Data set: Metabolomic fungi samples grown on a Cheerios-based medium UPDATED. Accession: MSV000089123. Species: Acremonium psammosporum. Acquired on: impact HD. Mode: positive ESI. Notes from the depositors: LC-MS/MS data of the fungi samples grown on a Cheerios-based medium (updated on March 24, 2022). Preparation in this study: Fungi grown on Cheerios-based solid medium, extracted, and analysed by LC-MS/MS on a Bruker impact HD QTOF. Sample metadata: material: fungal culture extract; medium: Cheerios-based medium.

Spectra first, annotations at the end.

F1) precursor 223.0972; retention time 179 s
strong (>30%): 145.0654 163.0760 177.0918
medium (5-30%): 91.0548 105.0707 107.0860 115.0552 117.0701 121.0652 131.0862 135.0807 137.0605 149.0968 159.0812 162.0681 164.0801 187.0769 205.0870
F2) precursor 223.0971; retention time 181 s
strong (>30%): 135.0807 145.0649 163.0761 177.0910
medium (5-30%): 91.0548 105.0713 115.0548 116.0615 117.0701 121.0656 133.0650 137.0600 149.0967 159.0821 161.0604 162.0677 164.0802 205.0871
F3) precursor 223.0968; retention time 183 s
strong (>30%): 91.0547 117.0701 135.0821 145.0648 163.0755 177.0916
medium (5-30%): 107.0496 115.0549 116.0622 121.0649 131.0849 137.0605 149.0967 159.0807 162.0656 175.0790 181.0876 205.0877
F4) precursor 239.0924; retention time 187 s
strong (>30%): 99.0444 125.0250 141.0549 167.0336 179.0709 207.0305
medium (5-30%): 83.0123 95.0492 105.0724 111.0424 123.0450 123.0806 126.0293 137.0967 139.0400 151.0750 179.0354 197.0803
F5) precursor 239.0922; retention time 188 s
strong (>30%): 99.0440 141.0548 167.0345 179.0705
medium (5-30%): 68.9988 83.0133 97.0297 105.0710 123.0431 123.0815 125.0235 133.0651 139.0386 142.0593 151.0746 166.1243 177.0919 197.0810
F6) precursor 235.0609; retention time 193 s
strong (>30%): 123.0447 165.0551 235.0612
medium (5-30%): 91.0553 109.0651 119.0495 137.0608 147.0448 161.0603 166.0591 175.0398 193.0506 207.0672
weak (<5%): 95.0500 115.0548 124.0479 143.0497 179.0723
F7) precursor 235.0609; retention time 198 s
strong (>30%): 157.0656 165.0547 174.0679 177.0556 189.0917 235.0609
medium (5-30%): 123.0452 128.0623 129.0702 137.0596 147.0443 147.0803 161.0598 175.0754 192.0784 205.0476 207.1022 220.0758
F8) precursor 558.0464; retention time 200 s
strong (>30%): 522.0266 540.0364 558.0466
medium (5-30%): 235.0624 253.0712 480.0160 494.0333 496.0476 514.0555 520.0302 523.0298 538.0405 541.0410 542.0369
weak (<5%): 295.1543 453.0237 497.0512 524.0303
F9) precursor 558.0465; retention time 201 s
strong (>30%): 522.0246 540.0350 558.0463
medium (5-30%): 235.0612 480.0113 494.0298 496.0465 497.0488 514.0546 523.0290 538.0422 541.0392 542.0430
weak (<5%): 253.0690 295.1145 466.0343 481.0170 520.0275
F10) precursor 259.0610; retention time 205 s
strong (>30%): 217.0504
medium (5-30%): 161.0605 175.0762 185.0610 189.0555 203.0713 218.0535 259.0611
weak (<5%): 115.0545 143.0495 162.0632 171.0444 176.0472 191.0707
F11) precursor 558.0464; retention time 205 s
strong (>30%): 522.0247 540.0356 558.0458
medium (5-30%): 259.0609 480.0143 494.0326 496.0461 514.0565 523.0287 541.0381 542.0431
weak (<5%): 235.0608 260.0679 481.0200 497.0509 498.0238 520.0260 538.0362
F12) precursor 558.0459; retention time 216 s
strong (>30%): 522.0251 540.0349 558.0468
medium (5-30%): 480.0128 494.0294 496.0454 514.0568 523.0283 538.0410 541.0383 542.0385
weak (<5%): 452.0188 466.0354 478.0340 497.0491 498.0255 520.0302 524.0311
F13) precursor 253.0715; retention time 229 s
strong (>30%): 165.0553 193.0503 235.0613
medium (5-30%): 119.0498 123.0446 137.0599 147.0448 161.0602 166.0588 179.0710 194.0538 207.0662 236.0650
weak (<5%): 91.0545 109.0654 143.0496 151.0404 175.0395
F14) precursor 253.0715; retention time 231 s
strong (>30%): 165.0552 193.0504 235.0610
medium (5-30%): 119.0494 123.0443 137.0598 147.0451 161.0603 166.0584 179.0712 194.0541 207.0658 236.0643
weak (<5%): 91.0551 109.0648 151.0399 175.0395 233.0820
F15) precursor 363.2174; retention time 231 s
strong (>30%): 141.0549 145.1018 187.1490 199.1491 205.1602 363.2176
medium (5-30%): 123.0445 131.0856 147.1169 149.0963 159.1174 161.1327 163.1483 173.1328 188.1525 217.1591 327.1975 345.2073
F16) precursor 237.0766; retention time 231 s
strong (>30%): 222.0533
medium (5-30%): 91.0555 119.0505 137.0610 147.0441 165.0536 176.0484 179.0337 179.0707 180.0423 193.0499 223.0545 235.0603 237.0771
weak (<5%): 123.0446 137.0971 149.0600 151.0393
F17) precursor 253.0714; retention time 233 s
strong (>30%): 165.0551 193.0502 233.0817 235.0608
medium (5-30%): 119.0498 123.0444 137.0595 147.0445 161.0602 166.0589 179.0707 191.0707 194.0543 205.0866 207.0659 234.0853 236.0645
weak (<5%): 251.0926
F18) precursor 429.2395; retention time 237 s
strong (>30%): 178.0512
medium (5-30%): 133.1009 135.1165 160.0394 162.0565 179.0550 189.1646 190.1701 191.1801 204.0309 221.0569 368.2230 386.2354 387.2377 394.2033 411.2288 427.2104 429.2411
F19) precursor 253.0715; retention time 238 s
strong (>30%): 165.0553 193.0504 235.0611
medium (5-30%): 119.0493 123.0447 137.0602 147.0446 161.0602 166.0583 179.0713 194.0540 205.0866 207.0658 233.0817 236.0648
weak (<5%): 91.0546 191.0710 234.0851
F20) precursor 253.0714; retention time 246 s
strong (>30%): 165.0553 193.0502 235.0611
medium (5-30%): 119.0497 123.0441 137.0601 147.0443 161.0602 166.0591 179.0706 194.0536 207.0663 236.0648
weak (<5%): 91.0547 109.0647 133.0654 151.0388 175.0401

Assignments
F1 (223.0972): C12H15O4+; most likely C12H14O4 as [M+H]+. No structure assigned.
Ranked candidates for C12H14O4 [M+H]+: 14% 7,8-dihydroxy-3,5,7-trimethyl-8H-isochromen-6-one, CC1=CC2=C(C)C(=O)C(C)(O)C(O)C2=CO1; 86% other
F2 (223.0971): C12H15O4+; most likely C12H14O4 as [M+H]+. No structure assigned.
Ranked candidates for C12H14O4 [M+H]+: 14% 7,8-dihydroxy-3,5,7-trimethyl-8H-isochromen-6-one, CC1=CC2=C(C)C(=O)C(C)(O)C(O)C2=CO1; 86% other
F3 (223.0968): C12H15O4+; most likely C12H14O4 as [M+H]+. No structure assigned.
Ranked candidates for C12H14O4 [M+H]+: 14% 7,8-dihydroxy-3,5,7-trimethyl-8H-isochromen-6-one, CC1=CC2=C(C)C(=O)C(C)(O)C(O)C2=CO1; 86% other
F4 (239.0924): C12H15O5+; most likely C12H14O5 as [M+H]+. No structure assigned.
Ranked candidates for C12H14O5 [M+H]+: 17% CC(=O)C(C)C(=O)Cc1cc(O)c(C)c(=O)o1 (in silico); 83% other
F5 (239.0922): C12H15O5+; most likely C12H14O5 as [M+H]+. No structure assigned. Class: Pyrans.
Ranked candidates for C12H14O5 [M+H]+: 17% CC(=O)C(C)C(=O)Cc1cc(O)c(C)c(=O)o1 (in silico); 83% other
F6 (235.0609): C12H11O5+; most likely C12H10O5 as [M+H]+. No structure assigned.
Ranked candidates for C12H10O5 [M+H]+: 6% Phloroglucide, Oc1cc(O)cc(-c2c(O)cc(O)cc2O)c1; 4% 6-[(3,5-dihydroxyphenyl)methyl]-4-hydroxypyran-2-one, O=c1cc(O)cc(Cc2cc(O)cc(O)c2)o1; 4% O=C1CCc2c(cc(O)c3c2OC(=O)CC3)O1; 86% other
F7 (235.0609): C12H11O5+; most likely C12H10O5 as [M+H]+. No structure assigned.
F8 (558.0464): Precursor ion composition C21H10F2N7O10+; no structure assigned.
F9 (558.0465): C16H15FN9O9P2+ fits the precursor and fragments; [M+H]+ of C16H14FN9O9P2. Structure not assigned.
F10 (259.0610): The ion is C14H11O5+.
F11 (558.0464): Precursor ion composition C21H10F2N7O10+; no structure assigned.
F12 (558.0459): The ion is best explained as C21H10F2N7O10+.
F13 (253.0715): Level 3: related to the [M+H]+ ion of Asperochrin F, CC1OC(=O)c2c(ccc(O)c2O)C1O, with +C2H2O (+42.0106 Da). So [M+H]+ of C12H12O6. The scaffold is a hypothesis.
F14 (253.0715): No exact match. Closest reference: Asperochrin F, CC1OC(=O)c2c(ccc(O)c2O)C1O ([M+H]+ 211.0601), shifted by +42.0106 (+C2H2O). Formula C12H12O6, [M+H]+. The scaffold is a hypothesis.
F15 (363.2174): C21H31O5+; most likely C21H30O5 as [M+H]+. No structure assigned. Class: Naphthopyrans.
Ranked candidates for C21H30O5 [M+H]+: 30% CC1CC(=O)C2=C(O1)OC1(C)CCC3(O)C(C)(C)CCC(=O)C3(C)C1C2; 17% Talarolutin A, CC1CC(=O)C2=C(O1)OC1(C)CCC3C(C)(C)C(O)CC(=O)C3(C)C1C2; 53% other
F16 (237.0766): C12H13O5+; most likely C12H12O5 as [M+H]+. No structure assigned.
F17 (253.0714): C12H13O6+; most likely C12H12O6 as [M+H]+. No structure assigned.
F18 (429.2395): C24H33N2O5+; most likely C24H32N2O5 as [M+H]+. No structure assigned. Class: Isoindoles and derivatives.
F19 (253.0715): C12H13O6+; most likely C12H12O6 as [M+H]+. No structure assigned.
F20 (253.0714): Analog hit: Asperochrin F | CC1OC(=O)c2c(ccc(O)c2O)C1O | [M+H]+ | delta +42.0106 | +C2H2O. Likely C12H12O6, observed as [M+H]+. The link is tentative.
